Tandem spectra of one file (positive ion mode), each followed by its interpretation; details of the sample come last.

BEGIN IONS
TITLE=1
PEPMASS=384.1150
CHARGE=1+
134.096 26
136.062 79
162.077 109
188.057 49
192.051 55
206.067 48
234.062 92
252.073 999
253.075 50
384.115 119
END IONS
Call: Neutral formula C14H17N5O8 ([M+H]+); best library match S-N6-succinyladenosine, SMILES O=C(O)CC(Nc1ncnc2c1ncn2C1OC(CO)C(O)C1O)C(=O)O. It comes off at 33 s.
Peak assignments: 384.115: C14H18N5O8+ precursor; 252.073: C9H10N5O4+ (*n1cnc2c(NC(CC(=O)O)C(=O)O)ncnc21); 234.062: C9H8N5O3+ (C5H10O5 lost); 206.067: C8H8N5O2+ (C6H10O6 lost); 192.051: C7H6N5O2+ (C7H12O6 lost); 188.057: C8H6N5O+ (C6H12O7 lost); 162.077: C7H8N5+; 136.062: C5H6N5+ protonated adenine

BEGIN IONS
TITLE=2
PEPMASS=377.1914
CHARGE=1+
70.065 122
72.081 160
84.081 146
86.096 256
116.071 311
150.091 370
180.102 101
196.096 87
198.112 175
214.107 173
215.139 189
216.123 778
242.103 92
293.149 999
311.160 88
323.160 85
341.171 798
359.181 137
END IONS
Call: C16H29N2O8+; most likely C16H28N2O8 as [M+H]+. No structure assigned. Class: Carboxylic acids and derivatives. (p = 0.89). It comes off at 34 s.
Peak assignments: 359.181: C16H27N2O7+ (H2O lost); 341.171: C16H25N2O6+ (2 H2O lost); 323.160: C16H23N2O5+ (3 H2O lost); 311.160: C15H23N2O5+ (CH6O3 lost); 293.149: C15H21N2O4+ (CH8O4 lost); 242.103: C11H16NO5+ (C5H13NO3 lost); 216.123: C10H18NO4+ (C6H11NO4 lost); 215.139: C10H19N2O3+ (C6H10O5 lost); 214.107: C10H16NO4+ (C6H13NO4 lost); 198.112: C10H16NO3+ (C6H13NO5 lost); 196.096: C10H14NO3+ (C6H15NO5 lost); 180.102: C10H14NO2+ (C6H15NO6 lost); 150.091: C9H12NO+; 116.071: C5H10NO2+; 86.096: C5H12N+; 84.081: C5H10N+; 72.081: C4H10N+; 70.065: C4H8N+
Chance of each structure for C16H28N2O8 [M+H]+: 0.09 CC(C)C(NCC(=O)C(O)C(O)C(O)CO)C(=O)N1CCCC1C(=O)O (in silico); 0.05 CC(C)C(NCC1(O)OC(CO)C(O)C1O)C(=O)N1CCCC1C(=O)O (in silico); 0.86 something else

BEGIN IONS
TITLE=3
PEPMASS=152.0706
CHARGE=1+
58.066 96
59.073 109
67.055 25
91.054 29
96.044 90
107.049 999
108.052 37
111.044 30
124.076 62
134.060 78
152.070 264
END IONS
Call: Ion formula C8H10NO2+; adduct and structure open. (p = 0.99). It comes off at 35 s.
Peak assignments: 152.070: C8H10NO2+ precursor; 134.060: C8H8NO+ (H2O lost); 124.076: C7H10NO+ (CO lost); 107.049: C7H7O+ (CH3NO lost); 96.044: C5H6NO+ (C3H4O lost)

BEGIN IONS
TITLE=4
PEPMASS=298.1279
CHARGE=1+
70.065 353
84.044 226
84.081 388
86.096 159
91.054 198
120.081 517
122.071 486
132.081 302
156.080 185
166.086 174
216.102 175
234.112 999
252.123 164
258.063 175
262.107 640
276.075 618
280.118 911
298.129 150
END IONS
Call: C14H20NO6+; most likely C14H19NO6 as [M+H]+. No structure assigned. Class: Carboxylic acids and derivatives. (p = 0.96). It comes off at 35 s.
Peak assignments: 298.129: C14H20NO6+ precursor; 280.118: C14H18NO5+ (H2O lost); 262.107: C14H16NO4+ (2 H2O lost); 252.123: C13H18NO4+ (CH2O2 lost); 234.112: C13H16NO3+ (CH2O2 + H2O lost); 216.102: C13H14NO2+ (CH6O4 lost); 166.086: C9H12NO2+ (C5H8O4 lost); 156.080: C11H10N+ (C3H10O6 lost); 132.081: C9H10N+ (C5H10O6 lost); 120.081: C8H10N+ (C6H10O6 lost); 91.054: C7H7+; 86.096: C5H12N+; 84.081: C5H10N+; 84.044: C4H6NO+; 70.065: C4H8N+
Chance of each structure for C14H19NO6 [M+H]+: 0.09 O=C(O)C(Cc1ccccc1)NCC(=O)C(O)C(O)CO; 0.06 O=C(O)C(Cc1ccccc1)NCC1(O)OCC(O)C1O; 0.85 something else

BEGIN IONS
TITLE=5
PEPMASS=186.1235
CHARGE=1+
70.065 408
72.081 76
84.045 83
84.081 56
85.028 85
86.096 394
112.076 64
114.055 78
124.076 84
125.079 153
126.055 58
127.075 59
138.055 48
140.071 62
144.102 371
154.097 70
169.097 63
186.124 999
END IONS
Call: C8H16N3O2+; most likely C8H15N3O2 as [M+H]+. No structure assigned. (p = 0.79). It comes off at 35 s.
Peak assignments: 186.124: C8H16N3O2+ precursor; 169.097: C8H13N2O2+ (NH3 lost); 154.097: C7H12N3O+ (CH4O lost); 144.102: C7H14NO2+ (CH2N2 lost); 140.071: C7H10NO2+ (CH6N2 lost); 127.075: C7H11O2+ (CH5N3 lost); 126.055: C6H8NO2+ (C2H8N2 lost); 124.076: C7H10NO+ (CH6N2O lost); 114.055: C5H8NO2+ (C3H8N2 lost); 112.076: C6H10NO+ (C2H6N2O lost); 86.096: C5H12N+ (C3H4N2O2 lost); 85.028: C4H5O2+ (C4H11N3 lost); 84.081: C5H10N+ (C3H6N2O2 lost); 84.045: C4H6NO+ (C4H10N2O lost); 72.081: C4H10N+ (C4H6N2O2 lost); 70.065: C4H8N+ (C4H8N2O2 lost)

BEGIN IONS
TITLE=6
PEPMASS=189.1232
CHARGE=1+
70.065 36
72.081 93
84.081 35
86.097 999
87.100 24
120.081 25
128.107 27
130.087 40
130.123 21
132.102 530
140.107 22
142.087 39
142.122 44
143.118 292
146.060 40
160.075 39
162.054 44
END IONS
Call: C8H17N2O3+; most likely C8H16N2O3 as [M+H]+. No structure assigned. Class: Carboxylic acids and derivatives. (p = 0.94). It comes off at 36 s.
Peak assignments: 143.118: C7H15N2O+ (CH2O2 lost); 132.102: C6H14NO2+ (C2H3NO lost); 86.097: C5H12N+ (C3H5NO3 lost); 72.081: C4H10N+ (C4H7NO3 lost)
Chance of each structure for C8H16N2O3 [M+H]+: 0.15 Gly-Ile, CCC(C)C(NC(=O)CN)C(=O)O; 0.12 Gly-Leu, CC(C)CC(NC(=O)CN)C(=O)O; 0.73 something else

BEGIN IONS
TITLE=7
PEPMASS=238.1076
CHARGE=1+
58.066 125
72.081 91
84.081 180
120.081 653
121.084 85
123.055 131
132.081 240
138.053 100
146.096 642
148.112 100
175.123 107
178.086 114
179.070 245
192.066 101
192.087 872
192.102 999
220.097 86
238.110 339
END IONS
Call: C12H16NO4+; most likely C12H15NO4 as [M+H]+. No structure assigned. Class: Carboxylic acids and derivatives. (p = 0.95). It comes off at 37 s.
Peak assignments: 238.110: C12H16NO4+ precursor; 220.097: C12H14NO3+ (H2O lost); 192.102: C11H14NO2+ (CH2O2 lost); 192.066: C10H10NO3+ (C2H6O lost); 179.070: C10H11O3+ (C2H5NO lost); 178.086: C10H12NO2+ (C2H4O2 lost); 148.112: C10H14N+ (C2H2O4 lost); 146.096: C10H12N+ (C2H4O4 lost); 132.081: C9H10N+ (C3H6O4 lost); 120.081: C8H10N+ (C4H6O4 lost); 84.081: C5H10N+ (C7H6O4 lost); 72.081: C4H10N+ (C8H6O4 lost); 58.066: C3H8N+ (C9H8O4 lost)

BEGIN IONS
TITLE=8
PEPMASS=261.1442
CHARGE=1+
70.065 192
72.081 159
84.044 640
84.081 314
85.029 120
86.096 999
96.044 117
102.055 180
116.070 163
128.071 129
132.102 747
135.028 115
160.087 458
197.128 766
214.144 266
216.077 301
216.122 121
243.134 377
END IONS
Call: C11H21N2O5+; most likely C11H20N2O5 as [M+H]+. No structure assigned. (p = 0.99). It comes off at 39 s.
Peak assignments: 243.134: C11H19N2O4+ (H2O lost); 216.122: C10H18NO4+ (CH3NO lost); 197.128: C10H17N2O2+ (CH2O2 + H2O lost); 135.028: C4H7O5+ (C7H14N2 lost); 132.102: C6H14NO2+ (C5H7NO3 lost); 128.071: C6H10NO2+ (C5H11NO3 lost); 116.070: C5H10NO2+ (C6H11NO3 lost); 102.055: C4H8NO2+ (C7H13NO3 lost); 96.044: C5H6NO+ (C6H15NO4 lost); 86.096: C5H12N+ (C6H9NO5 lost); 85.029: C4H5O2+ (C7H16N2O3 lost); 84.081: C5H10N+ (C6H11NO5 lost); 84.044: C4H6NO+ (C7H15NO4 lost); 72.081: C4H10N+ (C7H11NO5 lost); 70.065: C4H8N+ (C7H13NO5 lost)
Chance of each structure for C11H20N2O5 [M+H]+: 0.09 glutamylisoleucine, CCC(C)C(NC(=O)C(N)CCC(=O)O)C(=O)O; 0.08 Glu-Leu, CC(C)CC(NC(=O)C(N)CCC(=O)O)C(=O)O; 0.83 something else

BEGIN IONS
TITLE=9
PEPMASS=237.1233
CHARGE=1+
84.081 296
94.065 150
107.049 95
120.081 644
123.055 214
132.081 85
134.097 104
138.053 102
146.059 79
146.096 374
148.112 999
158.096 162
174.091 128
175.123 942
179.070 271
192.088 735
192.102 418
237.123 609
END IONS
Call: Ion formula C12H17N2O3+; adduct and structure open. (p = 0.98). It comes off at 39 s.
Peak assignments: 237.123: C12H17N2O3+ precursor; 192.102: C11H14NO2+ (CH3NO lost); 179.070: C10H11O3+ (C2H6N2 lost); 175.123: C11H15N2+ (CH2O3 lost); 174.091: C11H12NO+ (CH5NO2 lost); 158.096: C11H12N+ (CH5NO3 lost); 148.112: C10H14N+ (C2H3NO3 lost); 146.096: C10H12N+ (C2H5NO3 lost); 146.059: C9H8NO+ (C3H9NO2 lost); 134.097: C9H12N+ (C3H5NO3 lost); 132.081: C9H10N+ (C3H7NO3 lost); 123.055: C6H7N2O+ (C6H10O2 lost); 120.081: C8H10N+ (C4H7NO3 lost); 107.049: C7H7O+ (C5H10N2O2 lost); 94.065: C6H8N+ (C6H9NO3 lost); 84.081: C5H10N+ (C7H7NO3 lost)

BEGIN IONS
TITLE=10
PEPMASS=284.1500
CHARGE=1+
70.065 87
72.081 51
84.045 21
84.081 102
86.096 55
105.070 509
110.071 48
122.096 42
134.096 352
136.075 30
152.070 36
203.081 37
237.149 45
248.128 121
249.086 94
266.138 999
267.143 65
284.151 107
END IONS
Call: C14H22NO5+; most likely C14H21NO5 as [M+H]+. No structure assigned. (p = 0.95). It comes off at 39 s.
Peak assignments: 284.151: C14H22NO5+ precursor; 266.138: C14H20NO4+ (H2O lost); 248.128: C14H18NO3+ (2 H2O lost); 134.096: C9H12N+ (C5H10O5 lost); 122.096: C8H12N+ (C6H10O5 lost); 105.070: C8H9+ (C6H13NO5 lost); 86.096: C5H12N+ (C9H10O5 lost); 84.081: C5H10N+; 72.081: C4H10N+; 70.065: C4H8N+

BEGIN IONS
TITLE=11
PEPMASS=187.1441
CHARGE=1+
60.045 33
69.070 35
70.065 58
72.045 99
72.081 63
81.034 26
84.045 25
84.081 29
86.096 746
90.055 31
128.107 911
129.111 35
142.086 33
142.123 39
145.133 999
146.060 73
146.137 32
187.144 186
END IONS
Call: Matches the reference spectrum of N-(5-acetamidopentyl)acetamide. Formula C9H18N2O2, ion [M+H]+, structure CC(=O)NCCCCCNC(C)=O. It comes off at 40 s.
Peak assignments: 187.144: C9H19N2O2+ precursor; 145.133: C7H17N2O+ (C2H2O lost); 128.107: C7H14NO+ (*CCCCCNC(C)=O); 86.096: C5H12N+ (C4H7NO2 lost); 72.081: C4H10N+ (C5H9NO2 lost); 72.045: C3H6NO+ (C6H13NO lost); 69.070: C5H9+ (C4H10N2O2 lost); 60.045: C2H6NO+ (C7H13NO lost)

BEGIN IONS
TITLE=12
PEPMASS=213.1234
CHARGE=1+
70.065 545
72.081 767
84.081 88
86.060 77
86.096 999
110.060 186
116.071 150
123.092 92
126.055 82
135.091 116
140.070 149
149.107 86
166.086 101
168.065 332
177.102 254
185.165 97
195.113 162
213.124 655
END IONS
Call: Ion formula C10H17N2O3+; adduct and structure open. (p = 0.99). It comes off at 40 s.
Peak assignments: 213.124: C10H17N2O3+ precursor; 195.113: C10H15N2O2+ (H2O lost); 177.102: C10H13N2O+ (2 H2O lost); 168.065: C8H10NO3+ (C2H7N lost); 166.086: C9H12NO2+ (CH5NO lost); 149.107: C9H13N2+ (CH2O2 + H2O lost); 140.070: C7H10NO2+ (C3H7NO lost); 135.091: C8H11N2+ (C2H6O3 lost); 126.055: C6H8NO2+ (C4H9NO lost); 123.092: C7H11N2+ (C3H6O3 lost); 116.071: C5H10NO2+ (C5H7NO lost); 110.060: C6H8NO+ (C4H9NO2 lost); 86.096: C5H12N+ (C5H5NO3 lost); 86.060: C4H8NO+ (C6H9NO2 lost); 84.081: C5H10N+ (C5H7NO3 lost); 72.081: C4H10N+ (C6H7NO3 lost); 70.065: C4H8N+ (C6H9NO3 lost)

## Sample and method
Source given for the study: C57BL/6N
Acquired on: Q Exactive
Preparation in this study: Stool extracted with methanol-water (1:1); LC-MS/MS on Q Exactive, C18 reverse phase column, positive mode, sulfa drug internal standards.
Material: control food
Extract: methanol-water (1:1)
Time: surgery
Method: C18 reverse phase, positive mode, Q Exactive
Latitude and longitude as deposited: 42.06 N, 87.67 W
Study: ONR Primary - Stool
MassIVE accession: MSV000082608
